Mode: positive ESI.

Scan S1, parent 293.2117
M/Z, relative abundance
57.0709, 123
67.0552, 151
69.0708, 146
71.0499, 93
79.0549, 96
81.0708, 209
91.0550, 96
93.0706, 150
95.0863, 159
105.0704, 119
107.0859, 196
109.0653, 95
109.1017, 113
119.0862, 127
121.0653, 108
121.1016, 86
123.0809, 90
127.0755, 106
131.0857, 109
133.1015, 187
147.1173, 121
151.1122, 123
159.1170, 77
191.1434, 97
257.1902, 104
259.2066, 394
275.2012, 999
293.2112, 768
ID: Ion formula C18H29O3+; adduct and structure open. Class: Fatty Acyls. RT 4.2 min.
Annotated peaks: 57.0709: C4H9+ | 67.0552: C5H7+ | 69.0708: C5H9+ | 71.0499: C4H7O+ | 79.0549: C6H7+ | 81.0708: C6H9+ | 91.0550: C7H7+ | 93.0706: C7H9+ | 95.0863: C7H11+ (C11H18O3 lost) | 105.0704: C8H9+ (C10H20O3 lost) | 107.0859: C8H11+ (C10H18O3 lost) | 109.0653: C7H9O+ (C11H20O2 lost) | 109.1017: C8H13+ (C10H16O3 lost) | 119.0862: C9H11+ (C9H18O3 lost) | 121.0653: C8H9O+ (C10H20O2 lost) | 121.1016: C9H13+ (C9H16O3 lost) | 123.0809: C8H11O+ (C10H18O2 lost) | 127.0755: C7H11O2+ (C11H18O lost) | 131.0857: C10H11+ (C8H18O3 lost) | 133.1015: C10H13+ (C8H16O3 lost) | 147.1173: C11H15+ (C7H14O3 lost) | 151.1122: C10H15O+ (C8H14O2 lost) | 159.1170: C12H15+ (C6H14O3 lost) | 191.1434: C13H19O+ (C5H10O2 lost) | 257.1902: C18H25O+ (2 H2O lost) | 275.2012: C18H27O2+ (H2O lost) | 293.2112: C18H29O3+ precursor

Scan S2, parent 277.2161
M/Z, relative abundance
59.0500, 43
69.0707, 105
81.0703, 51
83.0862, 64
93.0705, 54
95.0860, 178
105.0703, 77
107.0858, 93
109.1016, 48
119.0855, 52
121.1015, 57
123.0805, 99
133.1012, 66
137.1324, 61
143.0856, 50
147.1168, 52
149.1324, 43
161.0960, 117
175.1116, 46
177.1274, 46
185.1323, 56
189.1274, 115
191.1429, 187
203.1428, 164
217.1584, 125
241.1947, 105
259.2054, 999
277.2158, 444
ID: Ion formula C18H29O2+; adduct and structure open. RT 4.1 min.
Annotated peaks: 59.0500: C3H7O+ | 69.0707: C5H9+ | 81.0703: C6H9+ (C12H20O2 lost) | 83.0862: C6H11+ (C12H18O2 lost) | 93.0705: C7H9+ (C11H20O2 lost) | 95.0860: C7H11+ (C11H18O2 lost) | 105.0703: C8H9+ (C10H20O2 lost) | 107.0858: C8H11+ (C10H18O2 lost) | 109.1016: C8H13+ (C10H16O2 lost) | 119.0855: C9H11+ (C9H18O2 lost) | 121.1015: C9H13+ (C9H16O2 lost) | 123.0805: C8H11O+ (C10H18O lost) | 133.1012: C10H13+ (C8H16O2 lost) | 137.1324: C10H17+ (C8H12O2 lost) | 143.0856: C11H11+ (C7H18O2 lost) | 147.1168: C11H15+ (C7H14O2 lost) | 149.1324: C11H17+ (C7H12O2 lost) | 161.0960: C11H13O+ (C7H16O lost) | 175.1116: C12H15O+ (C6H14O lost) | 177.1274: C12H17O+ (C6H12O lost) | 189.1274: C13H17O+ (C5H12O lost) | 191.1429: C13H19O+ (C5H10O lost) | 203.1428: C14H19O+ (C4H10O lost) | 217.1584: C15H21O+ (C3H8O lost) | 241.1947: C18H25+ (2 H2O lost) | 259.2054: C18H27O+ (H2O lost) | 277.2158: C18H29O2+ precursor

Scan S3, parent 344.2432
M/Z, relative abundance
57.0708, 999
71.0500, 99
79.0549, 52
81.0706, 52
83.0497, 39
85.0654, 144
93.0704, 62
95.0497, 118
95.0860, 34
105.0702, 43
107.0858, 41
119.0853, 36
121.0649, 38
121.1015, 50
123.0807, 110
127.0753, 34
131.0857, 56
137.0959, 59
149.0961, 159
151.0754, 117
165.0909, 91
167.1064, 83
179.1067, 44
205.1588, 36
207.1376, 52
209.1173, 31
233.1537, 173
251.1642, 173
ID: Ion formula C18H34NO5+; adduct and structure open. RT 4.1 min.
Annotated peaks: 57.0708: C4H9+ | 71.0500: C4H7O+ | 79.0549: C6H7+ | 81.0706: C6H9+ | 85.0654: C5H9O+ | 93.0704: C7H9+ | 95.0497: C6H7O+ | 105.0702: C8H9+ | 107.0858: C8H11+ | 121.1015: C9H13+ | 123.0807: C8H11O+ | 131.0857: C10H11+ | 137.0959: C9H13O+ | 149.0961: C10H13O+ (C8H21NO4 lost) | 151.0754: C9H11O2+ (C9H23NO3 lost) | 165.0909: C10H13O2+ (C8H21NO3 lost) | 167.1064: C10H15O2+ (C8H19NO3 lost) | 179.1067: C11H15O2+ (C7H19NO3 lost) | 233.1537: C15H21O2+ (C3H13NO3 lost) | 251.1642: C15H23O3+ (C3H11NO2 lost)

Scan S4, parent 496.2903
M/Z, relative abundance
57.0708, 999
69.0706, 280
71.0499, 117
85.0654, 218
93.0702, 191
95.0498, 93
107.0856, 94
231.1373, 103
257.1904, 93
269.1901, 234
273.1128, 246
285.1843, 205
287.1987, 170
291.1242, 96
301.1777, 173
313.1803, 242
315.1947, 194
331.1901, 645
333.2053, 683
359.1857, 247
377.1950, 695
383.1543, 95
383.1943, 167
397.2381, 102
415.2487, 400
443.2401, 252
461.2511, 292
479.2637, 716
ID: Ion C26H42NO8+, likely [M+NH4]+ of C26H38O8; structure open. RT 4.2 min.
Annotated peaks: 57.0708: C4H9+ | 69.0706: C5H9+ | 71.0499: C4H7O+ | 85.0654: C5H9O+ | 93.0702: C7H9+ | 95.0498: C6H7O+ | 107.0856: C8H11+ | 231.1373: C15H19O2+ | 257.1904: C18H25O+ | 269.1901: C19H25O+ | 285.1843: C19H25O2+ | 291.1242: C16H19O5+ | 315.1947: C20H27O3+ (C6H15NO5 lost) | 331.1901: C20H27O4+ (C6H15NO4 lost) | 333.2053: C20H29O4+ (C6H13NO4 lost) | 377.1950: C21H29O6+ (C5H13NO2 lost) | 383.1943: C19H29NO7+• | 397.2381: C25H33O4+ (CH9NO4 lost) | 415.2487: C25H35O5+ (CH7NO3 lost) | 479.2637: C26H39O8+ (NH3 lost)

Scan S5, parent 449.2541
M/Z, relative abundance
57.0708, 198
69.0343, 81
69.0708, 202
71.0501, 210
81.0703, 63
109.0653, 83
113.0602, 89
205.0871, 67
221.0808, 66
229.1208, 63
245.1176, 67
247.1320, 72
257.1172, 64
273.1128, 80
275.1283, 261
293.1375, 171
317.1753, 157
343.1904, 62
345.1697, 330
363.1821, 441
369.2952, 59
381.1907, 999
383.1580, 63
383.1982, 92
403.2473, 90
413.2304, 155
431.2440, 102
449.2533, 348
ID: Ion C25H37O7+, likely [M+H]+ of C25H36O7; structure open. RT 4.2 min.
Annotated peaks: 57.0708: C4H9+ | 69.0343: C4H5O+ | 69.0708: C5H9+ | 71.0501: C4H7O+ | 81.0703: C6H9+ | 109.0653: C7H9O+ | 113.0602: C6H9O2+ | 205.0871: C12H13O3+ | 221.0808: C12H13O4+ | 245.1176: C15H17O3+ | 257.1172: C16H17O3+ (C9H20O4 lost) | 273.1128: C16H17O4+ (C9H20O3 lost) | 275.1283: C16H19O4+ (C9H18O3 lost) | 293.1375: C16H21O5+ (C9H16O2 lost) | 317.1753: C19H25O4+ (C6H12O3 lost) | 343.1904: C21H27O4+ (C4H10O3 lost) | 345.1697: C20H25O5+ (C5H12O2 lost) | 363.1821: C20H27O6+ (C5H10O lost) | 381.1907: C20H29O7+ (C5H8 lost) | 403.2473: C24H35O5+ (CH2O2 lost) | 431.2440: C25H35O6+ (H2O lost) | 449.2533: C25H37O7+ precursor

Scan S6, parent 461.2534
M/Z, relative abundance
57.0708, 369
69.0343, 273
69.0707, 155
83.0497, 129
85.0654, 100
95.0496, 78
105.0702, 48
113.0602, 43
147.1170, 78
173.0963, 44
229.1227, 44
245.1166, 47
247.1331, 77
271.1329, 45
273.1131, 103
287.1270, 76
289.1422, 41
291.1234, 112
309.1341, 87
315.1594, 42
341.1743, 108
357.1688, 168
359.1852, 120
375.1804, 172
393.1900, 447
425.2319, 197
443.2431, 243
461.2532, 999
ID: Ion formula C26H37O7+; adduct and structure open. RT 4.2 min.
Annotated peaks: 57.0708: C4H9+ | 69.0343: C4H5O+ | 69.0707: C5H9+ | 83.0497: C5H7O+ | 85.0654: C5H9O+ | 95.0496: C6H7O+ | 105.0702: C8H9+ | 113.0602: C6H9O2+ | 147.1170: C11H15+ | 173.0963: C12H13O+ | 229.1227: C15H17O2+ | 245.1166: C15H17O3+ | 247.1331: C15H19O3+ | 271.1329: C17H19O3+ (C9H18O4 lost) | 273.1131: C16H17O4+ (C10H20O3 lost) | 287.1270: C17H19O4+ (C9H18O3 lost) | 291.1234: C16H19O5+ (C10H18O2 lost) | 309.1341: C16H21O6+ (C10H16O lost) | 315.1594: C19H23O4+ (C7H14O3 lost) | 341.1743: C21H25O4+ (C5H12O3 lost) | 357.1688: C21H25O5+ (C5H12O2 lost) | 359.1852: C21H27O5+ (C5H10O2 lost) | 375.1804: C21H27O6+ (C5H10O lost) | 393.1900: C21H29O7+ (C5H8 lost) | 425.2319: C26H33O5+ (2 H2O lost) | 443.2431: C26H35O6+ (H2O lost) | 461.2532: C26H37O7+ precursor

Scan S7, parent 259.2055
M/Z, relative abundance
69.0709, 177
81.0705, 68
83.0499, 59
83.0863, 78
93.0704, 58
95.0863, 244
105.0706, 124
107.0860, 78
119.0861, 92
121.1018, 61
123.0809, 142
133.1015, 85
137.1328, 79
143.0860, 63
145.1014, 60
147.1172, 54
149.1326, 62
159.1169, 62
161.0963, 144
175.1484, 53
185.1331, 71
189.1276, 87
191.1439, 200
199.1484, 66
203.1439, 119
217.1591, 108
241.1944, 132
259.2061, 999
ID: Ion formula C18H27O+; adduct and structure open. RT 4.1 min.
Annotated peaks: 69.0709: C5H9+ (C13H18O lost) | 81.0705: C6H9+ (C12H18O lost) | 83.0499: C5H7O+ (C13H20 lost) | 83.0863: C6H11+ (C12H16O lost) | 93.0704: C7H9+ (C11H18O lost) | 95.0863: C7H11+ (C11H16O lost) | 105.0706: C8H9+ (C10H18O lost) | 107.0860: C8H11+ (C10H16O lost) | 119.0861: C9H11+ (C9H16O lost) | 121.1018: C9H13+ (C9H14O lost) | 123.0809: C8H11O+ (C10H16 lost) | 133.1015: C10H13+ (C8H14O lost) | 137.1328: C10H17+ (C8H10O lost) | 143.0860: C11H11+ (C7H16O lost) | 145.1014: C11H13+ (C7H14O lost) | 147.1172: C11H15+ (C7H12O lost) | 149.1326: C11H17+ (C7H10O lost) | 159.1169: C12H15+ (C6H12O lost) | 161.0963: C11H13O+ (C7H14 lost) | 175.1484: C13H19+ (C5H8O lost) | 185.1331: C14H17+ (C4H10O lost) | 189.1276: C13H17O+ (C5H10 lost) | 191.1439: C13H19O+ (C5H8 lost) | 199.1484: C15H19+ (C3H8O lost) | 203.1439: C14H19O+ (C4H8 lost) | 217.1591: C15H21O+ (C3H6 lost) | 241.1944: C18H25+ (H2O lost) | 259.2061: C18H27O+ precursor

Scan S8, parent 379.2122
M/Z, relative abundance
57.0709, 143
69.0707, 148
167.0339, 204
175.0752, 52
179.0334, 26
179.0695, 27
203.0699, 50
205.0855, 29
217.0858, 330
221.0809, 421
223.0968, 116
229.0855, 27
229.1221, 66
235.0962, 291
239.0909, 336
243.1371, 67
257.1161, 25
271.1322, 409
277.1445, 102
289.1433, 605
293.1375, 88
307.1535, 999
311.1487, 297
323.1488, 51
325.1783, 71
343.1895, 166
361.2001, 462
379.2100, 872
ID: Ion C21H31O6+, likely [M+H]+ of C21H30O6; structure open. RT 4.2 min.
Annotated peaks: 57.0709: C4H9+ | 69.0707: C5H9+ | 167.0339: C8H7O4+ | 175.0752: C11H11O2+ | 203.0699: C12H11O3+ (C9H20O3 lost) | 217.0858: C13H13O3+ (C8H18O3 lost) | 221.0809: C12H13O4+ (C9H18O2 lost) | 223.0968: C12H15O4+ (C9H16O2 lost) | 229.1221: C15H17O2+ (C6H14O4 lost) | 235.0962: C13H15O4+ (C8H16O2 lost) | 239.0909: C12H15O5+ (C9H16O lost) | 243.1371: C16H19O2+ (C5H12O4 lost) | 277.1445: C16H21O4+ (C5H10O2 lost) | 289.1433: C17H21O4+ (C4H10O2 lost) | 293.1375: C16H21O5+ (C5H10O lost) | 307.1535: C17H23O5+ (C4H8O lost) | 311.1487: C16H23O6+ (C5H8 lost) | 323.1488: C17H23O6+ (C4H8 lost) | 343.1895: C21H27O4+ (2 H2O lost) | 361.2001: C21H29O5+ (H2O lost) | 379.2100: C21H31O6+ precursor

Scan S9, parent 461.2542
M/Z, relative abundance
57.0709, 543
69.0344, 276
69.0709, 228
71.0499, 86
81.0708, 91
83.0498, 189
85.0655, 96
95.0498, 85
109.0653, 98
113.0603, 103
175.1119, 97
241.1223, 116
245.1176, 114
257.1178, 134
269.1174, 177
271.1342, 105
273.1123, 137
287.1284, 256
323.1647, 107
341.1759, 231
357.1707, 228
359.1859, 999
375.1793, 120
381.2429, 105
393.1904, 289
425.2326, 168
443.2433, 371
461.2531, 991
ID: Ion formula C26H37O7+; adduct and structure open. RT 4.2 min.
Annotated peaks: 57.0709: C4H9+ | 69.0344: C4H5O+ | 69.0709: C5H9+ | 71.0499: C4H7O+ | 81.0708: C6H9+ | 83.0498: C5H7O+ | 85.0655: C5H9O+ | 95.0498: C6H7O+ | 109.0653: C7H9O+ | 113.0603: C6H9O2+ | 175.1119: C12H15O+ | 241.1223: C16H17O2+ | 245.1176: C15H17O3+ | 257.1178: C16H17O3+ | 269.1174: C17H17O3+ (C9H20O4 lost) | 271.1342: C17H19O3+ (C9H18O4 lost) | 273.1123: C16H17O4+ (C10H20O3 lost) | 287.1284: C17H19O4+ (C9H18O3 lost) | 341.1759: C21H25O4+ (C5H12O3 lost) | 357.1707: C21H25O5+ (C5H12O2 lost) | 359.1859: C21H27O5+ (C5H10O2 lost) | 375.1793: C21H27O6+ (C5H10O lost) | 381.2429: C25H33O3+ (CH4O4 lost) | 393.1904: C21H29O7+ (C5H8 lost) | 425.2326: C26H33O5+ (2 H2O lost) | 443.2433: C26H35O6+ (H2O lost) | 461.2531: C26H37O7+ precursor

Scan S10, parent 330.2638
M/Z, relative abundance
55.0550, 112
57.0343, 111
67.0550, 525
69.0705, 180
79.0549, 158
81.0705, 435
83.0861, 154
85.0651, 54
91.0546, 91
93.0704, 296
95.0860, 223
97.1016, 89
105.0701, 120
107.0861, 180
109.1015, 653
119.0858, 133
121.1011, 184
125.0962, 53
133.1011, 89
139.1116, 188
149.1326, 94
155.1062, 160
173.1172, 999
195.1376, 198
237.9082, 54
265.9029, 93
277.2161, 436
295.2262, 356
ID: Ion formula C18H36NO4+; adduct and structure open. RT 4.1 min.
Annotated peaks: 55.0550: C4H7+ | 57.0343: C3H5O+ | 67.0550: C5H7+ | 69.0705: C5H9+ | 79.0549: C6H7+ | 81.0705: C6H9+ | 83.0861: C6H11+ | 85.0651: C5H9O+ | 91.0546: C7H7+ | 93.0704: C7H9+ | 95.0860: C7H11+ | 97.1016: C7H13+ | 105.0701: C8H9+ | 107.0861: C8H11+ | 109.1015: C8H13+ | 119.0858: C9H11+ | 121.1011: C9H13+ | 125.0962: C8H13O+ | 133.1011: C10H13+ (C8H23NO4 lost) | 139.1116: C9H15O+ (C9H21NO3 lost) | 149.1326: C11H17+ (C7H19NO4 lost) | 155.1062: C9H15O2+ (C9H21NO2 lost) | 173.1172: C9H17O3+ (C9H19NO lost) | 277.2161: C18H29O2+ (2 H2O + NH3 lost) | 295.2262: C18H31O3+ (H2O + NH3 lost)

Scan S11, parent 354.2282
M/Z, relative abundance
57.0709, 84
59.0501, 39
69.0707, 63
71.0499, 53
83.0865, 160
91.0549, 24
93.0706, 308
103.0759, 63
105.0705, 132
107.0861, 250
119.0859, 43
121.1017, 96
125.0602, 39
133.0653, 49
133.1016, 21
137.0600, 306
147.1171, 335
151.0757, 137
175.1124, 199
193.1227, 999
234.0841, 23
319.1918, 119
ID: Ion C19H32NO5+, likely [M+NH4]+ of C19H28O5; structure open. RT 4.2 min.
Annotated peaks: 57.0709: C4H9+ | 69.0707: C5H9+ | 71.0499: C4H7O+ | 83.0865: C6H11+ | 93.0706: C7H9+ | 103.0759: C5H11O2+ | 105.0705: C8H9+ | 107.0861: C8H11+ | 119.0859: C9H11+ | 121.1017: C9H13+ | 133.0653: C9H9O+ | 137.0600: C8H9O2+ | 147.1171: C11H15+ | 151.0757: C9H11O2+ | 175.1124: C12H15O+ (C7H17NO4 lost) | 193.1227: C12H17O2+ (C7H15NO3 lost) | 319.1918: C19H27O4+ (H2O + NH3 lost)

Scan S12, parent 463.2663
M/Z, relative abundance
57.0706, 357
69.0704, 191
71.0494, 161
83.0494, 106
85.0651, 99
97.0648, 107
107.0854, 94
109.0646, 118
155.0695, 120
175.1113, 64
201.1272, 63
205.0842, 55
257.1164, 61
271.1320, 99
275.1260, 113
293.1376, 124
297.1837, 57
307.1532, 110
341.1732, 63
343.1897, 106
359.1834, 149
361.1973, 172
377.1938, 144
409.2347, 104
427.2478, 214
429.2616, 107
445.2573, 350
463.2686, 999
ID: Ion formula C26H39O7+; adduct and structure open. RT 4.1 min.
Annotated peaks: 57.0706: C4H9+ | 69.0704: C5H9+ | 71.0494: C4H7O+ | 83.0494: C5H7O+ | 85.0651: C5H9O+ | 97.0648: C6H9O+ | 107.0854: C8H11+ | 109.0646: C7H9O+ | 175.1113: C12H15O+ | 201.1272: C14H17O+ | 257.1164: C16H17O3+ | 271.1320: C17H19O3+ (C9H20O4 lost) | 293.1376: C16H21O5+ (C10H18O2 lost) | 307.1532: C17H23O5+ (C9H16O2 lost) | 343.1897: C21H27O4+ (C5H12O3 lost) | 427.2478: C26H35O5+ (2 H2O lost) | 445.2573: C26H37O6+ (H2O lost) | 463.2686: C26H39O7+ precursor

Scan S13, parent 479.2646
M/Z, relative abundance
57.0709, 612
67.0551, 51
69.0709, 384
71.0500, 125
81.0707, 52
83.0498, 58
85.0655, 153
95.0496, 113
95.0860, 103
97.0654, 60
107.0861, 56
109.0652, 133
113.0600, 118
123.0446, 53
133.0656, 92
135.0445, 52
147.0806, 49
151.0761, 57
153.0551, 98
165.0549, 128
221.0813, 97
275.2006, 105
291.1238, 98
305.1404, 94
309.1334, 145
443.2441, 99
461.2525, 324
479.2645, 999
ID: Ion formula C26H39O8+; adduct and structure open. RT 4.2 min.
Annotated peaks: 57.0709: C4H9+ | 67.0551: C5H7+ | 69.0709: C5H9+ | 71.0500: C4H7O+ | 81.0707: C6H9+ | 83.0498: C5H7O+ | 85.0655: C5H9O+ | 95.0496: C6H7O+ | 95.0860: C7H11+ | 97.0654: C6H9O+ | 107.0861: C8H11+ | 109.0652: C7H9O+ | 113.0600: C6H9O2+ | 123.0446: C7H7O2+ | 133.0656: C9H9O+ | 135.0445: C8H7O2+ | 147.0806: C10H11O+ | 151.0761: C9H11O2+ | 153.0551: C8H9O3+ | 165.0549: C9H9O3+ | 221.0813: C12H13O4+ | 275.2006: C18H27O2+ | 291.1238: C16H19O5+ (C10H20O3 lost) | 305.1404: C17H21O5+ (C9H18O3 lost) | 309.1334: C16H21O6+ (C10H18O2 lost) | 443.2441: C26H35O6+ (2 H2O lost) | 461.2525: C26H37O7+ (H2O lost) | 479.2645: C26H39O8+ precursor

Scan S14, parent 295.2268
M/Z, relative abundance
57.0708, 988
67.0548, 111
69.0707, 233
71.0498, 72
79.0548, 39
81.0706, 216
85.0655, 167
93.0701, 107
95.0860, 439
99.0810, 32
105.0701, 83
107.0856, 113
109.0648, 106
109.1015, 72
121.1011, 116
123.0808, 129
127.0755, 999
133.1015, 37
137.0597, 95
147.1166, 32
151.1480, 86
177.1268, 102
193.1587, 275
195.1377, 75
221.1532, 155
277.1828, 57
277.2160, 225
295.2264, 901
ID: Ion formula C18H31O3+; adduct and structure open. Co-elutes with S10, which gives this ion as a fragment: possibly formed in the source. RT 4.1 min.
Annotated peaks: 57.0708: C4H9+ | 67.0548: C5H7+ | 69.0707: C5H9+ | 71.0498: C4H7O+ | 81.0706: C6H9+ | 85.0655: C5H9O+ | 93.0701: C7H9+ | 95.0860: C7H11+ | 105.0701: C8H9+ (C10H22O3 lost) | 107.0856: C8H11+ (C10H20O3 lost) | 109.0648: C7H9O+ (C11H22O2 lost) | 109.1015: C8H13+ (C10H18O3 lost) | 121.1011: C9H13+ (C9H18O3 lost) | 123.0808: C8H11O+ (C10H20O2 lost) | 127.0755: C7H11O2+ (C11H20O lost) | 137.0597: C8H9O2+ (C10H22O lost) | 151.1480: C11H19+ (C7H12O3 lost) | 177.1268: C12H17O+ (C6H14O2 lost) | 193.1587: C13H21O+ (C5H10O2 lost) | 195.1377: C12H19O2+ (C6H12O lost) | 221.1532: C14H21O2+ (C4H10O lost) | 277.2160: C18H29O2+ (H2O lost) | 295.2264: C18H31O3+ precursor

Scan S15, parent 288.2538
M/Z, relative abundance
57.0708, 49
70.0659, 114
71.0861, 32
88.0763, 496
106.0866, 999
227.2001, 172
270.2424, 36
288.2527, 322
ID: Putatively Lauryl diethanolamide (C16H33NO3, [M+H]+): CCCCCCCCCCCC(=O)N(CCO)CCO Branching and double-bond position are not determined by this spectrum. RT 4.1 min.
Annotated peaks: 57.0708: C4H9+ | 70.0659: C4H8N+ | 71.0861: C5H11+ | 88.0763: C4H10NO+ | 106.0866: C4H12NO2+ (C12H22O lost) | 227.2001: C14H27O2+ (C2H7NO lost) | 270.2424: C16H32NO2+ (H2O lost) | 288.2527: C16H34NO3+ precursor

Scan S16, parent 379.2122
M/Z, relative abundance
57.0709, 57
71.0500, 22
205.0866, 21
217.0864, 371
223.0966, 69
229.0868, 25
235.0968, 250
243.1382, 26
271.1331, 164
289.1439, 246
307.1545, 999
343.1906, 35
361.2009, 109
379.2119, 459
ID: Ion formula C21H31O6+; adduct and structure open. RT 4.1 min.
Annotated peaks: 57.0709: C4H9+ | 217.0864: C13H13O3+ (C8H18O3 lost) | 223.0966: C12H15O4+ (C9H16O2 lost) | 235.0968: C13H15O4+ (C8H16O2 lost) | 289.1439: C17H21O4+ (C4H10O2 lost) | 307.1545: C17H23O5+ (C4H8O lost) | 361.2009: C21H29O5+ (H2O lost) | 379.2119: C21H31O6+ precursor

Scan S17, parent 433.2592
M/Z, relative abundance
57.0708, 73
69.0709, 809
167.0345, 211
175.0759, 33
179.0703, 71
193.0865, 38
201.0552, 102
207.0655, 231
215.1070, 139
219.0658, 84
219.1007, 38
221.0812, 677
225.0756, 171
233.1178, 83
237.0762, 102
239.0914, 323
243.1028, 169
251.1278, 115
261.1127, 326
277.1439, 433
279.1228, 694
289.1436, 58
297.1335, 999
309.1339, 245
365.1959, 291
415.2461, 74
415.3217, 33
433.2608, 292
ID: Ion C25H37O6+, likely [M+H]+ of C25H36O6; structure open. RT 4.2 min.
Annotated peaks: 57.0708: C4H9+ | 69.0709: C5H9+ | 167.0345: C8H7O4+ | 179.0703: C10H11O3+ | 201.0552: C12H9O3+ | 207.0655: C11H11O4+ | 215.1070: C14H15O2+ | 219.0658: C12H11O4+ | 221.0812: C12H13O4+ | 225.0756: C11H13O5+ | 233.1178: C14H17O3+ | 237.0762: C12H13O5+ (C13H24O lost) | 239.0914: C12H15O5+ (C13H22O lost) | 243.1028: C15H15O3+ (C10H22O3 lost) | 251.1278: C14H19O4+ (C11H18O2 lost) | 261.1127: C15H17O4+ (C10H20O2 lost) | 277.1439: C16H21O4+ (C9H16O2 lost) | 279.1228: C15H19O5+ (C10H18O lost) | 289.1436: C17H21O4+ (C8H16O2 lost) | 297.1335: C15H21O6+ (C10H16 lost) | 309.1339: C16H21O6+ (C9H16 lost) | 365.1959: C20H29O6+ (C5H8 lost) | 433.2608: C25H37O6+ precursor

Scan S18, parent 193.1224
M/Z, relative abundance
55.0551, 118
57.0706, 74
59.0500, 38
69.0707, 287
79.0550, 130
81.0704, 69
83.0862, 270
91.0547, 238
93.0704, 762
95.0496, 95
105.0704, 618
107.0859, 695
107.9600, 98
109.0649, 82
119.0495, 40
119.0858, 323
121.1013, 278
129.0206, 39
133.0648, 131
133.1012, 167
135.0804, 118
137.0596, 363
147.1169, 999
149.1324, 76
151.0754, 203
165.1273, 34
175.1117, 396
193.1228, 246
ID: Ion formula C12H17O2+; adduct and structure open. RT 4.2 min.
Annotated peaks: 55.0551: C4H7+ (C8H10O2 lost) | 57.0706: C4H9+ (C8H8O2 lost) | 69.0707: C5H9+ (C7H8O2 lost) | 79.0550: C6H7+ (C6H10O2 lost) | 81.0704: C6H9+ (C6H8O2 lost) | 83.0862: C6H11+ (C6H6O2 lost) | 91.0547: C7H7+ (C5H10O2 lost) | 93.0704: C7H9+ (C5H8O2 lost) | 95.0496: C6H7O+ (C6H10O lost) | 105.0704: C8H9+ (C4H8O2 lost) | 107.0859: C8H11+ (C4H6O2 lost) | 109.0649: C7H9O+ (C5H8O lost) | 119.0858: C9H11+ (C3H6O2 lost) | 121.1013: C9H13+ (C3H4O2 lost) | 133.0648: C9H9O+ (C3H8O lost) | 133.1012: C10H13+ (C2H4O2 lost) | 135.0804: C9H11O+ (C3H6O lost) | 137.0596: C8H9O2+ (C4H8 lost) | 147.1169: C11H15+ (CH2O2 lost) | 149.1324: C11H17+ (CO2 lost) | 151.0754: C9H11O2+ (C3H6 lost) | 175.1117: C12H15O+ (H2O lost) | 193.1228: C12H17O2+ precursor

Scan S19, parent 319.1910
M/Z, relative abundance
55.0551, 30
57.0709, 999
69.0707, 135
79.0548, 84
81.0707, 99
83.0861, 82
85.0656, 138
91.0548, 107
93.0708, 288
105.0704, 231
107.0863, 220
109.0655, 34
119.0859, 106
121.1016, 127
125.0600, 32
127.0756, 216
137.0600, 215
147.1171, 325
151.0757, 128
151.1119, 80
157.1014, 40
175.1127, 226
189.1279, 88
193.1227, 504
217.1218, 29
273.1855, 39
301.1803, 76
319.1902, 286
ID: Ion C19H27O4+, likely [M+H]+ of C19H26O4; structure open. RT 4.2 min.
Annotated peaks: 57.0709: C4H9+ | 69.0707: C5H9+ | 79.0548: C6H7+ | 81.0707: C6H9+ | 83.0861: C6H11+ | 85.0656: C5H9O+ | 91.0548: C7H7+ | 93.0708: C7H9+ | 105.0704: C8H9+ | 107.0863: C8H11+ | 119.0859: C9H11+ | 121.1016: C9H13+ (C10H14O4 lost) | 127.0756: C7H11O2+ (C12H16O2 lost) | 137.0600: C8H9O2+ (C11H18O2 lost) | 147.1171: C11H15+ (C8H12O4 lost) | 151.0757: C9H11O2+ (C10H16O2 lost) | 151.1119: C10H15O+ (C9H12O3 lost) | 157.1014: C12H13+ (C7H14O4 lost) | 175.1127: C12H15O+ (C7H12O3 lost) | 189.1279: C13H17O+ (C6H10O3 lost) | 193.1227: C12H17O2+ (C7H10O2 lost) | 301.1803: C19H25O3+ (H2O lost) | 319.1902: C19H27O4+ precursor

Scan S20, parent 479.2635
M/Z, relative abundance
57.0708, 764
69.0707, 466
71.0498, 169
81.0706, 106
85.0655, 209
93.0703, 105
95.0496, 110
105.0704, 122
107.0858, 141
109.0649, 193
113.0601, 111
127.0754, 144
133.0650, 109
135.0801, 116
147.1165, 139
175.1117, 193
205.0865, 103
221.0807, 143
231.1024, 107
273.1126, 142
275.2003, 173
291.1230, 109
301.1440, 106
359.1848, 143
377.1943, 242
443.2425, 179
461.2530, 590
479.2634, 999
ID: Ion formula C26H39O8+; adduct and structure open. RT 4.2 min.
Annotated peaks: 57.0708: C4H9+ | 69.0707: C5H9+ | 71.0498: C4H7O+ | 81.0706: C6H9+ | 85.0655: C5H9O+ | 93.0703: C7H9+ | 95.0496: C6H7O+ | 105.0704: C8H9+ | 107.0858: C8H11+ | 109.0649: C7H9O+ | 113.0601: C6H9O2+ | 127.0754: C7H11O2+ | 133.0650: C9H9O+ | 135.0801: C9H11O+ | 147.1165: C11H15+ | 175.1117: C12H15O+ | 205.0865: C12H13O3+ | 221.0807: C12H13O4+ | 231.1024: C14H15O3+ | 273.1126: C16H17O4+ | 275.2003: C18H27O2+ | 291.1230: C16H19O5+ (C10H20O3 lost) | 301.1440: C18H21O4+ (C8H18O4 lost) | 359.1848: C21H27O5+ (C5H12O3 lost) | 443.2425: C26H35O6+ (2 H2O lost) | 461.2530: C26H37O7+ (H2O lost) | 479.2634: C26H39O8+ precursor

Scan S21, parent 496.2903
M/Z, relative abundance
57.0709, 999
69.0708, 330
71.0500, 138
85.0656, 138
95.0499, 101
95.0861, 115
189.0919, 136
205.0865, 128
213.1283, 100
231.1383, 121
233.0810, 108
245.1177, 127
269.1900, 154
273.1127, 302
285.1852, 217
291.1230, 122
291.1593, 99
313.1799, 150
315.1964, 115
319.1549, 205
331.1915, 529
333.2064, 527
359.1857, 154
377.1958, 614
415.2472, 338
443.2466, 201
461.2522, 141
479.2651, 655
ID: Ion C26H42NO8+, likely [M+NH4]+ of C26H38O8; structure open. RT 4.2 min.
Annotated peaks: 57.0709: C4H9+ | 69.0708: C5H9+ | 71.0500: C4H7O+ | 85.0656: C5H9O+ | 95.0499: C6H7O+ | 95.0861: C7H11+ | 189.0919: C12H13O2+ | 205.0865: C12H13O3+ | 213.1283: C15H17O+ | 231.1383: C15H19O2+ | 233.0810: C13H13O4+ | 245.1177: C15H17O3+ | 269.1900: C19H25O+ | 285.1852: C19H25O2+ | 291.1230: C16H19O5+ | 291.1593: C17H23O4+ | 315.1964: C20H27O3+ (C6H15NO5 lost) | 319.1549: C18H23O5+ (C8H19NO3 lost) | 331.1915: C20H27O4+ (C6H15NO4 lost) | 333.2064: C20H29O4+ (C6H13NO4 lost) | 377.1958: C21H29O6+ (C5H13NO2 lost) | 415.2472: C25H35O5+ (CH7NO3 lost) | 443.2466: C26H35O6+ (2 H2O + NH3 lost) | 461.2522: C26H37O7+ (H2O + NH3 lost) | 479.2651: C26H39O8+ (NH3 lost)

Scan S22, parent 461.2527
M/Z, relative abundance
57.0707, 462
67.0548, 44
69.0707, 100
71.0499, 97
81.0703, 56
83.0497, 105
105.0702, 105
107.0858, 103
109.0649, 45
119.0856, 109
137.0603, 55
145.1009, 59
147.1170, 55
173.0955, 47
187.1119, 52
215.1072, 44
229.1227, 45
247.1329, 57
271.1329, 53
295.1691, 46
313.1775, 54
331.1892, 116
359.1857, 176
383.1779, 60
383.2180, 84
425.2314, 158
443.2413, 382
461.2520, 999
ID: Ion formula C26H37O7+; adduct and structure open. RT 4.1 min.
Annotated peaks: 57.0707: C4H9+ | 67.0548: C5H7+ | 69.0707: C5H9+ | 71.0499: C4H7O+ | 81.0703: C6H9+ | 83.0497: C5H7O+ | 105.0702: C8H9+ | 107.0858: C8H11+ | 109.0649: C7H9O+ | 119.0856: C9H11+ | 137.0603: C8H9O2+ | 145.1009: C11H13+ | 147.1170: C11H15+ | 187.1119: C13H15O+ | 215.1072: C14H15O2+ | 229.1227: C15H17O2+ | 247.1329: C15H19O3+ | 271.1329: C17H19O3+ (C9H18O4 lost) | 295.1691: C20H23O2+ (C6H14O5 lost) | 359.1857: C21H27O5+ (C5H10O2 lost) | 425.2314: C26H33O5+ (2 H2O lost) | 443.2413: C26H35O6+ (H2O lost) | 461.2520: C26H37O7+ precursor

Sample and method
Sample origin: Mallotus paniculatus
Instrument: Q Exactive
Study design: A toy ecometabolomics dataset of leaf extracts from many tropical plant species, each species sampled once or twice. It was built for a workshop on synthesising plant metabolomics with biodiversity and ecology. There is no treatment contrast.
Material: leaves
Extract: ethyl acetate (100%)
Method: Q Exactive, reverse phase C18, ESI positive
Study: sdiv ecometabolomics toydataset
